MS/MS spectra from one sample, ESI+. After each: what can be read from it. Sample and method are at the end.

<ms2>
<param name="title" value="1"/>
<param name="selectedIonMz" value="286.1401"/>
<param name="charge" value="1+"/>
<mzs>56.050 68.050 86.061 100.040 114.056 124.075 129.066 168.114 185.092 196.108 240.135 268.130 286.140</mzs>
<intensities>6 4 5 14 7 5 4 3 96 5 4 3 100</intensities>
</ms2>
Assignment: The ion is C12H20N3O5+. Likely class: Carboxylic acids and derivatives. (p = 0.99). Retention time: 10.8 min.
Ranked candidates for C12H21N3O6 [M+H-H2O]+: Nicotianamine, NC(CCNC(CCN1CCC1C(=O)O)C(=O)O)C(=O)O, p=30%; other, p=70%
Peaks: m/z 286.140 precursor; m/z 196.108 C9H14N3O2+ loss of C3H6O3; m/z 185.092 C8H13N2O3+; m/z 129.066 C5H9N2O2+; m/z 124.075 C7H10NO+; m/z 114.056 C5H8NO2+; m/z 100.040 C4H6NO2+; m/z 86.061 C4H8NO+; m/z 68.050 C4H6N+; m/z 56.050 C3H6N+

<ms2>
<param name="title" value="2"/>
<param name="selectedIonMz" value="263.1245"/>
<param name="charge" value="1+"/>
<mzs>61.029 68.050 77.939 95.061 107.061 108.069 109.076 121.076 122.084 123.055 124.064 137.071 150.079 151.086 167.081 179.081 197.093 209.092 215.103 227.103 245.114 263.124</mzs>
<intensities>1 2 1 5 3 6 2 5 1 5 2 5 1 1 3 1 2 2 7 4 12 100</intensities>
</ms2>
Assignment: The ion is C10H19N2O6+. Another ion of the same compound would help confirm this. (p = 0.92). Retention time: 10.9 min.
Peaks: m/z 263.124 precursor; m/z 245.114 C10H17N2O5+ loss of H2O; m/z 227.103 C10H15N2O4+ loss of 2 H2O; m/z 215.103 C9H15N2O4+ loss of CH4O2; m/z 209.092 C10H13N2O3+ loss of 3 H2O; m/z 197.093 C9H13N2O3+ loss of CH6O3; m/z 179.081 C9H11N2O2+ loss of CH8O4; m/z 167.081 C8H11N2O2+ loss of C2H8O4; m/z 151.086 C8H11N2O+; m/z 137.071 C7H9N2O+; m/z 124.064 C6H8N2O+•; m/z 123.055 C6H7N2O+; m/z 121.076 C7H9N2+; m/z 109.076 C6H9N2+; m/z 108.069 C6H8N2+•; m/z 107.061 C6H7N2+; m/z 95.061 C5H7N2+; m/z 68.050 C4H6N+; m/z 61.029 C2H5O2+

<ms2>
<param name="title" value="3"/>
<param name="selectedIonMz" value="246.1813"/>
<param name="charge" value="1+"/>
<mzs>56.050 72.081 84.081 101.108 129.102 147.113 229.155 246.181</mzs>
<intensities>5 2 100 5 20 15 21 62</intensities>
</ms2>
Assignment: C11H24N3O3+; most likely C11H23N3O3 as [M+H]+. No structure assigned. Likely class: Carboxylic acids and derivatives. (p = 1.00). Retention time: 10.9 min.
Ranked candidates for C11H23N3O3 [M+H]+: Lysylvaline, CC(C)C(NC(=O)C(N)CCCCN)C(=O)O, p=30%; Valyllysine, CC(C)C(N)C(=O)NC(CCCCN)C(=O)O, p=5%; other, p=65%
Peaks: m/z 246.181 precursor; m/z 229.155 C11H21N2O3+ loss of NH3; m/z 147.113 C6H15N2O2+ loss of C5H9NO; m/z 129.102 C6H13N2O+; m/z 101.108 C5H13N2+; m/z 84.081 C5H10N+; m/z 56.050 C3H6N+

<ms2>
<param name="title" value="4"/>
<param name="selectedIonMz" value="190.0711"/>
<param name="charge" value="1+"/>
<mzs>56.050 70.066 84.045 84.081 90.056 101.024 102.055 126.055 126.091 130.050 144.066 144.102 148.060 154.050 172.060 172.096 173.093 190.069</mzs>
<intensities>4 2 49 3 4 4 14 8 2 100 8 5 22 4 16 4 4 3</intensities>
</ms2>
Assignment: [M+H]+, C7H11NO5, CC(=O)NC(CCC(=O)O)C(=O)O, N-acetyl-dl-glutamic acid [level 2]. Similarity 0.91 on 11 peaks. Retention time: 11.3 min.
Peaks: m/z 190.069 precursor; m/z 172.060 C7H10NO4+ loss of H2O; m/z 148.060 C5H10NO4+ loss of C2H2O; m/z 144.066 C6H10NO3+ loss of CH2O2; m/z 130.050 C5H8NO3+ loss of C2H4O2; m/z 126.055 C6H8NO2+ loss of CH2O2 + H2O; m/z 102.055 C4H8NO2+ loss of C3H4O3; m/z 84.081 C5H10N+; m/z 84.045 C4H6NO+

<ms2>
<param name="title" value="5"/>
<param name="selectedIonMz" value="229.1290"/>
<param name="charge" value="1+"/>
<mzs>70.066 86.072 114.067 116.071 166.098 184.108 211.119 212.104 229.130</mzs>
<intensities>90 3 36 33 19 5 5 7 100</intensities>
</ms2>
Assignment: N(delta)-(5-Methyl-4-oxo-2-imidazolin-2-yl)ornithine, C9H16N4O3, [M+H]+, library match (level 2). SMILES CC1N=C(NCCCC(N)C(=O)O)NC1=O Ambiguous: Cc1[nH]c(NCCCC(N)C(=O)O)nc1O fits too. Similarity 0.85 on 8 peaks. Retention time: 11.3 min.
Peaks: m/z 229.130 precursor; m/z 212.104 C9H14N3O3+ loss of NH3; m/z 211.119 C9H15N4O2+ loss of H2O; m/z 184.108 C8H14N3O2+ loss of CH3NO; m/z 166.098 C8H12N3O+ loss of CH5NO2; m/z 116.071 C5H10NO2+; m/z 114.067 C4H8N3O+; m/z 86.072 C3H8N3+; m/z 70.066 C4H8N+

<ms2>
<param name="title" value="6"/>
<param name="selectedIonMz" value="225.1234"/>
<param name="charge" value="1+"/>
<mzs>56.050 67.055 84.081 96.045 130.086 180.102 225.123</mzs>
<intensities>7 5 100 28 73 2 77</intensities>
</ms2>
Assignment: The ion is C11H17N2O3+. (p = 1.00). Retention time: 11.5 min.
Ranked candidates: 2-amino-6-(3-hydroxypyridin-1-ium-1-yl)hexanoic acid, NC(CCCC[n+]1cccc(O)c1)C(=O)O as [M]+, p=30%; NC(CCCCn1ccc(=O)cc1)C(=O)O as [M+H]+ (in silico), p=4%; other, p=66%
Peaks: m/z 225.123 precursor; m/z 130.086 C6H12NO2+ loss of C5H5NO; m/z 96.045 C5H6NO+; m/z 84.081 C5H10N+; m/z 67.055 C5H7+; m/z 56.050 C3H6N+

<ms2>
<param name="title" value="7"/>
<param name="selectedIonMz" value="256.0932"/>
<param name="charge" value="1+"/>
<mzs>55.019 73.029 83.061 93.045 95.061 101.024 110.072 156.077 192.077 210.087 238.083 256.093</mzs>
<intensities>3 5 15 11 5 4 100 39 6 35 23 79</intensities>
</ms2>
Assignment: Level 3: related to the [M+H]+ ion of N-Acetylhistidine, CC(=O)NC(Cc1cnc[nH]1)C(=O)O, with +C2H2O2 (+58.0055 Da). (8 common, 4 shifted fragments) Ion C10H14N3O5+, neutral C10H13N3O5. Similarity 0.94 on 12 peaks. Retention time: 11.5 min.
Peaks: m/z 256.093 precursor; m/z 238.083 C10H12N3O4+ loss of H2O; m/z 210.087 C9H12N3O3+ loss of CH2O2; m/z 192.077 C9H10N3O2+ loss of CH2O2 + H2O; m/z 156.077 C6H10N3O2+; m/z 110.072 C5H8N3+; m/z 101.024 C4H5O3+; m/z 95.061 C5H7N2+; m/z 93.045 C5H5N2+; m/z 83.061 C4H7N2+

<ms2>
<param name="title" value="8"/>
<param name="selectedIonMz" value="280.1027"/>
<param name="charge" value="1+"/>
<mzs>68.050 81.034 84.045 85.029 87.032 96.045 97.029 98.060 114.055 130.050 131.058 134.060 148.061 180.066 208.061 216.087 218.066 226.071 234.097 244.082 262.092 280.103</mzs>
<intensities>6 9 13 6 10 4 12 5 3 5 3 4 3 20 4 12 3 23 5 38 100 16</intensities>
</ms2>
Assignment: C10H18NO8+; most likely C10H17NO8 as [M+H]+. No structure assigned. Likely class: Carboxylic acids and derivatives. (p = 0.97). Retention time: 11.7 min.
Ranked candidates for C10H17NO8 [M+H]+: O=C(O)CCC(NCC1(O)OCC(O)C1O)C(=O)O (in silico), p=7%; O=C(O)CCC(NCC(=O)C(O)C(O)CO)C(=O)O (in silico), p=4%; NC(CCC(=O)O)C(=O)OCC1OC(O)C(O)C1O, p=4%; other, p=85%
Peaks: m/z 280.103 precursor; m/z 262.092 C10H16NO7+ loss of H2O; m/z 244.082 C10H14NO6+ loss of 2 H2O; m/z 234.097 C9H16NO6+ loss of CH2O2; m/z 226.071 C10H12NO5+ loss of 3 H2O; m/z 216.087 C9H14NO5+ loss of CH2O2 + H2O; m/z 180.066 C9H10NO3+; m/z 130.050 C5H8NO3+; m/z 98.060 C5H8NO+; m/z 97.029 C5H5O2+; m/z 85.029 C4H5O2+; m/z 84.045 C4H6NO+; m/z 81.034 C5H5O+; m/z 68.050 C4H6N+

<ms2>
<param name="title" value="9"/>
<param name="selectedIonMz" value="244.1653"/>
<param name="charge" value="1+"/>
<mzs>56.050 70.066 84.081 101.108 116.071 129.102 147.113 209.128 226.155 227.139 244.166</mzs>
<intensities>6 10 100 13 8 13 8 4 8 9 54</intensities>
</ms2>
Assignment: Formula C11H21N3O3, ion [M+H]+. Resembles Lysylproline (NCCCCC(N)C(=O)N1CCCC1C(=O)O) but not peak for peak; possibly an isomer. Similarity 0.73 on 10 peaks. Retention time: 11.8 min.
Peaks: m/z 244.166 precursor; m/z 227.139 C11H19N2O3+ loss of NH3; m/z 226.155 C11H20N3O2+ loss of H2O; m/z 209.128 C11H17N2O2+ loss of H2O + NH3; m/z 147.113 C6H15N2O2+ loss of C5H7NO; m/z 129.102 C6H13N2O+; m/z 116.071 C5H10NO2+; m/z 101.108 C5H13N2+; m/z 84.081 C5H10N+; m/z 70.066 C4H8N+; m/z 56.050 C3H6N+

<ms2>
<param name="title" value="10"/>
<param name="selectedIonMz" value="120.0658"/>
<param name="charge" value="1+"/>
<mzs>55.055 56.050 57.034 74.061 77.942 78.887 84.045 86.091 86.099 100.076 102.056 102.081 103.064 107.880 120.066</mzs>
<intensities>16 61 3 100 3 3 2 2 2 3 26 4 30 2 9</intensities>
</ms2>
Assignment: C4H10NO3+; most likely C4H9NO3 as [M+H]+. No structure assigned. (p = 0.97). Retention time: 11.9 min.
Peaks: m/z 120.066 precursor; m/z 102.056 C4H8NO2+ loss of H2O; m/z 74.061 C3H8NO+ loss of CH2O2; m/z 56.050 C3H6N+ loss of CH2O2 + H2O

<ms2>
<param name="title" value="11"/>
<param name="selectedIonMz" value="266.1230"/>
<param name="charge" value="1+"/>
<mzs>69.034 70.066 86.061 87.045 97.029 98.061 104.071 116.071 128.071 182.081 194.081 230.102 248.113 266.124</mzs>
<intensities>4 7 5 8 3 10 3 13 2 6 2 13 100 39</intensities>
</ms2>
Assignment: Level 3: related to the [M+H]+ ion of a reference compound, O=CC(NCC(O)CO)C(O)C(O)C(O)CO, with +C (+12.0000 Da). (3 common, 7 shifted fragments) So [M+H]+ of C10H19NO7. Treat the relationship as a lead only. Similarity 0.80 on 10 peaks. Retention time: 12.0 min.
Peaks: m/z 266.124 precursor; m/z 248.113 C10H18NO6+ loss of H2O; m/z 230.102 C10H16NO5+ loss of 2 H2O; m/z 194.081 C10H12NO3+ loss of H8O4; m/z 182.081 C9H12NO3+ loss of CH8O4; m/z 128.071 C6H10NO2+; m/z 116.071 C5H10NO2+; m/z 104.071 C4H10NO2+; m/z 98.061 C5H8NO+; m/z 97.029 C5H5O2+; m/z 86.061 C4H8NO+

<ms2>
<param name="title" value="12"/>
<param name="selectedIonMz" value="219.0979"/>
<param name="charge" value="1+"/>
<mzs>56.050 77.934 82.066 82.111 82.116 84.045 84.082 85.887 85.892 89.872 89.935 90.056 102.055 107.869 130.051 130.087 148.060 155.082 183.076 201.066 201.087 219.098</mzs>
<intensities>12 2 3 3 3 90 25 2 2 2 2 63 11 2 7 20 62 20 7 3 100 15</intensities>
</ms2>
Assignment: C8H15N2O5+; most likely C8H14N2O5 as [M+H]+. No structure assigned. (p = 0.97). Retention time: 12.1 min.
Ranked candidates for C8H14N2O5 [M+H]+: Alanine glutamate, CC(N)C(=O)NC(CCC(=O)O)C(=O)O, p=47%; r-glutamyl alanine, CC(NC(=O)C(N)CCC(=O)O)C(=O)O, p=4%; other, p=49%
Peaks: m/z 219.098 precursor; m/z 201.087 C8H13N2O4+ loss of H2O; m/z 183.076 C8H11N2O3+ loss of 2 H2O; m/z 155.082 C7H11N2O2+ loss of CH2O2 + H2O; m/z 148.060 C5H10NO4+ loss of C3H5NO; m/z 130.087 C6H12NO2+ loss of C2H3NO3; m/z 130.051 C5H8NO3+ loss of C3H7NO2; m/z 102.055 C4H8NO2+; m/z 90.056 C3H8NO2+; m/z 84.082 C5H10N+; m/z 84.045 C4H6NO+; m/z 56.050 C3H6N+

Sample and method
Organism: Homo sapiens
Instrument: Thermo Q Exactive HF hybrid Orbitrap
Material: feces
Clinical group: peanut allergic
Run details: chromatography: HILIC; SeQuant ZIC-pHILIC (150 x 2.1 mm,5um); allergic infant: Allergic 8 yrs
Dataset: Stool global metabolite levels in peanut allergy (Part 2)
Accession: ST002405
